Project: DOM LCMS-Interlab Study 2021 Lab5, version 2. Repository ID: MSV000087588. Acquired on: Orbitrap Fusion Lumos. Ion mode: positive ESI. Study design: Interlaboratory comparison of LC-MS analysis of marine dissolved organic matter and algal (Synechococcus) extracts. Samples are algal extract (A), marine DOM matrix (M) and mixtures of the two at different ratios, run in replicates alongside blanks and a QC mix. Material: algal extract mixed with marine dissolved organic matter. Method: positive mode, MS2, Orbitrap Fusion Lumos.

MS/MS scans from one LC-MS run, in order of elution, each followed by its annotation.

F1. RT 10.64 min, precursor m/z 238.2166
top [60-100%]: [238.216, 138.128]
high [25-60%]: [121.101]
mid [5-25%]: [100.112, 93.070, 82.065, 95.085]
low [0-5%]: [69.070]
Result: Ion C15H28NO+, likely [M+H]+ of C15H27NO; structure open.
Peak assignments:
  238.216 precursor
  138.128 C9H16N+
  121.101 C9H13+
  100.112 C6H14N+
  95.085 C7H11+
  93.070 C7H9+
  82.065 C5H8N+
  69.070 C5H9+

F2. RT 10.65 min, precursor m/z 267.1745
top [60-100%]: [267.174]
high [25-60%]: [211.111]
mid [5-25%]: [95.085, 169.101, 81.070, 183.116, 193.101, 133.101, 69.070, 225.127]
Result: The ion is C19H23O+.
Peak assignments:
  267.174 precursor
  225.127 C16H17O+
  211.111 C15H15O+
  193.101 C15H13+
  183.116 C14H15+
  169.101 C13H13+
  133.101 C10H13+
  95.085 C7H11+
  81.070 C6H9+
  69.070 C5H9+

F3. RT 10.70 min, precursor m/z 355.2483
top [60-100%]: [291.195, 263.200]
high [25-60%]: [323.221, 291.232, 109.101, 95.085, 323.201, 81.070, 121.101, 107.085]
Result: Ion C20H35O5+, likely [M+H]+ of C20H34O5; structure open.
Peak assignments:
  323.221 C19H31O4+
  291.232 C19H31O2+
  291.195 C18H27O3+
  263.200 C17H27O2+
  121.101 C9H13+
  109.101 C8H13+
  107.085 C8H11+
  95.085 C7H11+
  81.070 C6H9+

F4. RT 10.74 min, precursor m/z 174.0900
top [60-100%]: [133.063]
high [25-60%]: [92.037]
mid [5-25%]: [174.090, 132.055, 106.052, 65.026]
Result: Unknown.

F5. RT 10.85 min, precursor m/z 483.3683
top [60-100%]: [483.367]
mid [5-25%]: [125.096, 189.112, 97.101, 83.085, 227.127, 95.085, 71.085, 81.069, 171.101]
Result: Level 4: C28H51O6+.
Peak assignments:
  483.367 precursor
  227.127 C12H19O4+
  189.112 C9H17O4+
  171.101 C9H15O3+
  125.096 C8H13O+
  97.101 C7H13+
  95.085 C7H11+
  83.085 C6H11+
  81.069 C6H9+
  71.085 C5H11+

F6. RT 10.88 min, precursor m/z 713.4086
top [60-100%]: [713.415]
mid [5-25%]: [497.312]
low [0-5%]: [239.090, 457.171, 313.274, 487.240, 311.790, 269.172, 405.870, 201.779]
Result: No confident match or formula.

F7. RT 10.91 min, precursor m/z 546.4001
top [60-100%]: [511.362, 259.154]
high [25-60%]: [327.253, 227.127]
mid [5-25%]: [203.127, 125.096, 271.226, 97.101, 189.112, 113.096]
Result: Ion C29H56NO8+, likely [M+NH4]+ of C29H52O8; structure open.
Peak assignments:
  511.362 C29H51O7+
  327.253 C19H35O4+
  271.226 C16H31O3+
  259.154 C13H23O5+
  227.127 C12H19O4+
  203.127 C10H19O4+
  189.112 C9H17O4+
  125.096 C8H13O+
  113.096 C7H13O+
  97.101 C7H13+

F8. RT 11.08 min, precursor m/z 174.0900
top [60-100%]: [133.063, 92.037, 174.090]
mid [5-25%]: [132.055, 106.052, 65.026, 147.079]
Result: No annotation.

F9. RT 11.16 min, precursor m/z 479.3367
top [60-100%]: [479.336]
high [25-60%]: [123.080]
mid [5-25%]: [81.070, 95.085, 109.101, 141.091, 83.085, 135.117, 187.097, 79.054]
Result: The ion is C28H47O6+.
Peak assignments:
  479.336 precursor
  187.097 C9H15O4+
  141.091 C8H13O2+
  135.117 C10H15+
  123.080 C8H11O+
  109.101 C8H13+
  95.085 C7H11+
  83.085 C6H11+
  81.070 C6H9+
  79.054 C6H7+

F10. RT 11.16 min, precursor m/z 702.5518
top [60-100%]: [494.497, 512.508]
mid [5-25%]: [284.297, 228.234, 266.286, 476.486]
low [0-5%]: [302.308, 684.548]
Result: No confident match or formula.

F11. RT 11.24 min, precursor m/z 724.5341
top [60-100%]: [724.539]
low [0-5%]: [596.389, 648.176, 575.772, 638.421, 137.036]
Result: No annotation.

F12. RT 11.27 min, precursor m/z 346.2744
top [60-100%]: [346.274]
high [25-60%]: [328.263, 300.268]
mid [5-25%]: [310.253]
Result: The ion is C22H36NO2+.
Peak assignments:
  346.274 precursor
  328.263 C22H34NO+
  310.253 C22H32N+
  300.268 C21H34N+

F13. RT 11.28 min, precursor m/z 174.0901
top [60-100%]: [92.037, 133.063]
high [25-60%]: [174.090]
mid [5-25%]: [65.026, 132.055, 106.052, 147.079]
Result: Unassigned.

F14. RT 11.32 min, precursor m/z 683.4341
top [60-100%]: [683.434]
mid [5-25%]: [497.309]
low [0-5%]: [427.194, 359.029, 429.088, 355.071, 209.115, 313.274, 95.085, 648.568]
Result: No annotation.

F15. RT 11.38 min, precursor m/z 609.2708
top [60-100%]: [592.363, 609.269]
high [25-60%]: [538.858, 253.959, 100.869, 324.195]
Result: No confident match or formula.

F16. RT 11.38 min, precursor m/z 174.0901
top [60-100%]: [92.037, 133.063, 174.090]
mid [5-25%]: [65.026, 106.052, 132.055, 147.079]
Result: No annotation.

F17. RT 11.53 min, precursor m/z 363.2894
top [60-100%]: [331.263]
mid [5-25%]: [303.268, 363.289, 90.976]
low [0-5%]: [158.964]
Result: The ion is C23H39O3+.
Peak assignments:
  363.289 precursor
  331.263 C22H35O2+
  303.268 C21H35O+

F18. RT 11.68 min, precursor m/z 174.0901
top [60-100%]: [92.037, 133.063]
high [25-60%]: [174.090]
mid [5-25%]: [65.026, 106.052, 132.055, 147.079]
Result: Unassigned.

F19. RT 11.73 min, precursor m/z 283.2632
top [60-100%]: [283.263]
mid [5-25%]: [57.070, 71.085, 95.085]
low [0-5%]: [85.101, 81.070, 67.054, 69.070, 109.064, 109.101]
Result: The ion is C18H35O2+.
Peak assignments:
  283.263 precursor
  109.101 C8H13+
  109.064 C7H9O+
  95.085 C7H11+
  85.101 C6H13+
  81.070 C6H9+
  71.085 C5H11+
  69.070 C5H9+
  67.054 C5H7+
  57.070 C4H9+
Possible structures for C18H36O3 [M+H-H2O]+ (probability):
  2-Hydroxyethyl palmitate, CCCCCCCCCCCCCCCC(=O)OCCO (28%)
  not listed (72%)

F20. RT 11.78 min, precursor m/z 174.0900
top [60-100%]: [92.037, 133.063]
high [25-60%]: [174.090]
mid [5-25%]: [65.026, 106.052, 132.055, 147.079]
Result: Not annotated.

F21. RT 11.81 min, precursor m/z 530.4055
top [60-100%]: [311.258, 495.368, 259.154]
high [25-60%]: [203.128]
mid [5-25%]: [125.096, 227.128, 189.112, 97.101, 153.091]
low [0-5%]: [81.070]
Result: Ion C29H56NO7+, likely [M+NH4]+ of C29H52O7; structure open. Likely class: Glycerolipids.
Peak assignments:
  495.368 C29H51O6+
  311.258 C19H35O3+
  259.154 C13H23O5+
  227.128 C12H19O4+
  203.128 C10H19O4+
  189.112 C9H17O4+
  153.091 C9H13O2+
  125.096 C8H13O+
  97.101 C7H13+
  81.070 C6H9+

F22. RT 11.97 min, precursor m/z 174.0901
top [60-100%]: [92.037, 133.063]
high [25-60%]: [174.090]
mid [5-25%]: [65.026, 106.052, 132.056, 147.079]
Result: No confident match or formula.

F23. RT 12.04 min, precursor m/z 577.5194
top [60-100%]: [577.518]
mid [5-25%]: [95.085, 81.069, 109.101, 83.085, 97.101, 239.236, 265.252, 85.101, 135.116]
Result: The ion is C37H69O4+. Likely class: Glycerolipids.
Peak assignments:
  577.518 precursor
  265.252 C18H33O+
  239.236 C16H31O+
  135.116 C10H15+
  109.101 C8H13+
  97.101 C7H13+
  95.085 C7H11+
  85.101 C6H13+
  83.085 C6H11+
  81.069 C6H9+

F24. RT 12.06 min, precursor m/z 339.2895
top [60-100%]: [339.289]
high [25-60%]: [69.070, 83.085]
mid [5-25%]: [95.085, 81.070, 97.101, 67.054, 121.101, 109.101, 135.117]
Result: The ion is C21H39O3+.
Peak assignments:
  339.289 precursor
  135.117 C10H15+
  121.101 C9H13+
  109.101 C8H13+
  97.101 C7H13+
  95.085 C7H11+
  83.085 C6H11+
  81.070 C6H9+
  69.070 C5H9+
  67.054 C5H7+

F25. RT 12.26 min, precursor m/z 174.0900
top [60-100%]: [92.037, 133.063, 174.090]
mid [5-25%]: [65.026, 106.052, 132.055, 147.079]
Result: No confident match or formula.

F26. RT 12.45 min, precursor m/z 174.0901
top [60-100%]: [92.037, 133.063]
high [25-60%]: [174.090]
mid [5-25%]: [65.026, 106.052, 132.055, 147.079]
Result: Not annotated.

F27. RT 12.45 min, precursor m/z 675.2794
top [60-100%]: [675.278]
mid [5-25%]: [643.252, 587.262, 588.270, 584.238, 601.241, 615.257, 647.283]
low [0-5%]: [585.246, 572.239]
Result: Ion C37H40N4NaO7+, likely [M+Na]+ of C37H40N4O7; structure open.
Peak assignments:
  675.278 precursor
  647.283 C36H40N4NaO6+
  643.252 C36H36N4NaO6+
  615.257 C35H36N4NaO5+
  601.241 C34H34N4NaO5+
  587.262 C34H36N4NaO4+
  585.246 C34H34N4NaO4+
Possible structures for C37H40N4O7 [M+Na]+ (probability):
  C=Cc1c(C)c2cc3nc(c4c5nc(cc6[nH]c(cc1[nH]2)c(C)c6CC)C(C)=C5C(=O)OC4(OC)C(=O)OC)C(CCC(=O)OC)C3C (16%)
  C=Cc1c(C)c2cc3nc(c(C(=O)C(=O)OC)c4nc(cc5[nH]c(cc1[nH]2)c(C)c5CC)C(C)=C4C(=O)OC)C(CCC(=O)OC)C3C (in silico) (4%)
  not listed (80%)

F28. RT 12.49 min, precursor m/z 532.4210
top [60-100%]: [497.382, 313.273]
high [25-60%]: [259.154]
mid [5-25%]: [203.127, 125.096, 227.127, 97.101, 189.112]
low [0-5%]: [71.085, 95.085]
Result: Ion C29H58NO7+, likely [M+NH4]+ of C29H54O7; structure open.
Peak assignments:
  497.382 C29H53O6+
  313.273 C19H37O3+
  259.154 C13H23O5+
  227.127 C12H19O4+
  203.127 C10H19O4+
  189.112 C9H17O4+
  125.096 C8H13O+
  97.101 C7H13+
  95.085 C7H11+
  71.085 C5H11+
Possible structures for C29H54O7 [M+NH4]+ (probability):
  CCCCCCCCCCCCCCCC(=O)OCC(CO)OC(=O)CCCCCCCC(=O)OC (in silico) (5%)
  CCCCCCCCCCCCCCCC(=O)OC(CO)COC(=O)CCCCCCCC(=O)OC (in silico) (5%)
  not listed (90%)

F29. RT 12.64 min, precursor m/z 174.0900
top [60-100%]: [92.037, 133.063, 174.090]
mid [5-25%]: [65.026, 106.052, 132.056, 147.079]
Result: No annotation.

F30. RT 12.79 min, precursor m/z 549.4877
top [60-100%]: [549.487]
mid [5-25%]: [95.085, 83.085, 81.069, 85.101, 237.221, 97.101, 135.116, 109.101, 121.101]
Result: The ion is C35H65O4+.
Peak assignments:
  549.487 precursor
  237.221 C16H29O+
  135.116 C10H15+
  121.101 C9H13+
  109.101 C8H13+
  97.101 C7H13+
  95.085 C7H11+
  85.101 C6H13+
  83.085 C6H11+
  81.069 C6H9+

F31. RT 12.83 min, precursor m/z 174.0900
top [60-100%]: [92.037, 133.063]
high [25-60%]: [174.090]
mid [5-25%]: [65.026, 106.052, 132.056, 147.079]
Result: Unknown.

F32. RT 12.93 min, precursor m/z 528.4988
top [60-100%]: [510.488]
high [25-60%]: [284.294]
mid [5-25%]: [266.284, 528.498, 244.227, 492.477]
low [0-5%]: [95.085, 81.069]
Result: Ion C32H66NO4+, likely [M+H]+ of C32H65NO4; structure open. Likely class: Sphingolipids.
Peak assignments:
  528.498 precursor
  510.488 C32H64NO3+
  492.477 C32H62NO2+
  284.294 C18H38NO+
  266.284 C18H36N+
  244.227 C14H30NO2+
  95.085 C7H11+
  81.069 C6H9+
